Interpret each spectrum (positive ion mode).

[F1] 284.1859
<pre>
	73.029=0.05 <C3H5O2+>
	80.948=0.11
	95.086=0.17 <C7H11+>
	105.034=0.07 <C7H5O+>
	121.101=0.05 <C9H13+>
	123.081=0.07 <C8H11O+>
	124.913=0.04
	133.101=0.06 <C10H13+>
	163.075=0.15
	175.149=0.08 <C13H19+>
	203.143=0.05 <C14H19O+ (CH7NO3 lost)>
	221.154=0.18 <C14H21O2+ (CH5NO2 lost)>
	231.138=0.07 <C15H19O2+ (2 H2O + NH3 lost)>
	239.150=0.05
	249.113=0.07
	249.148=0.27 <C15H21O3+ (H2O + NH3 lost)>
	267.160=1.00 <C15H23O4+ (NH3 lost)>
	268.163=0.17
</pre>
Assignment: The ion is C15H26NO4+. Eluted at 232 s.

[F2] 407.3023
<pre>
	57.070=0.03
	307.202=0.04
	316.202=0.08
	390.276=1.00 <C22H36N3O3+ (NH3 lost)>
	391.279=0.27
</pre>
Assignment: Likely formula C22H35N3O3 ([M+NH4]+, ion C22H39N4O3+). Class: Benzene and substituted derivatives. Eluted at 244 s.

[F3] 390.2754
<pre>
	57.070=0.21 <C4H9+>
	71.086=0.06 <C5H11+>
	90.977=0.03
	149.024=0.44 <C8H5O3+>
	167.034=0.05
	223.145=0.06 <C12H19N2O2+>
	232.145=0.02 <C13H18N3O+>
	233.128=0.03 <C13H17N2O2+>
	243.160=0.02
	244.163=0.02
	257.175=0.04
	289.192=0.03 <C17H25N2O2+>
	306.219=0.02 <C17H28N3O2+ (C5H8O lost)>
	307.203=0.08 <C17H27N2O3+ (C5H9N lost)>
	316.202=0.19 <C18H26N3O2+ (C4H10O lost)>
	317.206=0.03
	372.265=0.02 <C22H34N3O2+ (H2O lost)>
	390.276=1.00 <C22H36N3O3+ (precursor)>
</pre>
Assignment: Level 4: C22H36N3O3+. Co-elutes with F2, which gives this ion as a fragment: possibly formed in the source. Eluted at 244 s.

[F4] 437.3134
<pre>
	57.070=0.67 <C4H9+>
	89.060=0.07
	90.977=0.30
	150.175=0.08
	173.921=0.07
	235.144=0.43 <C13H19N2O2+>
	239.149=0.14
	252.171=0.14 <C13H22N3O2+>
	264.889=0.08
	283.974=0.07
	293.020=0.07
	336.228=0.58 <C18H30N3O3+>
	337.232=0.20
	394.790=0.07
	402.275=1.00 <C23H36N3O3+ (H2O + NH3 lost)>
	403.279=0.19
	420.286=0.84 <C23H38N3O4+ (NH3 lost)>
	421.291=0.14
</pre>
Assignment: The ion is C23H41N4O4+. Eluted at 259 s.

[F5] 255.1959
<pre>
	69.070=0.39 <C5H9+>
	95.086=0.44 <C7H11+>
	97.101=0.19 <C7H13+>
	107.086=0.55 <C8H11+>
	109.101=0.87 <C8H13+>
	111.081=0.15 <C7H11O+>
	113.060=0.25 <C6H9O2+>
	121.101=0.42 <C9H13+>
	125.096=0.18 <C8H13O+>
	135.117=0.29 <C10H15+>
	137.096=0.20 <C9H13O+>
	161.133=0.17 <C12H17+ (C3H10O3 lost)>
	177.164=0.30 <C13H21+ (C2H6O3 lost)>
	179.143=0.23 <C12H19O+ (C3H8O2 lost)>
	191.180=0.58 <C14H23+ (CH2O2 + H2O lost)>
	219.175=0.39 <C15H23O+ (2 H2O lost)>
	237.185=1.00 <C15H25O2+ (H2O lost)>
	238.189=0.19
</pre>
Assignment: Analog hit: 1-methyl-4-(6-methylhept-5-en-2-yl)-2,3-dioxabicyclo[2.2.2]oct-5-ene | CC(C)=CCCC(C)C12C=CC(C)(CC1)OO2 | [M+H]+ | delta +18.0106 | +H2O. That gives C15H27O3+. The scaffold is a hypothesis. Eluted at 264 s.

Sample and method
Organism: Mus musculus
Mass spectrometer: Q Exactive
This injection: method: C18 positive mode DDA Q Exactive; material: serum
Dataset: Maternal Infant Mouse Antibiotics
Tags: antibiotics, milk
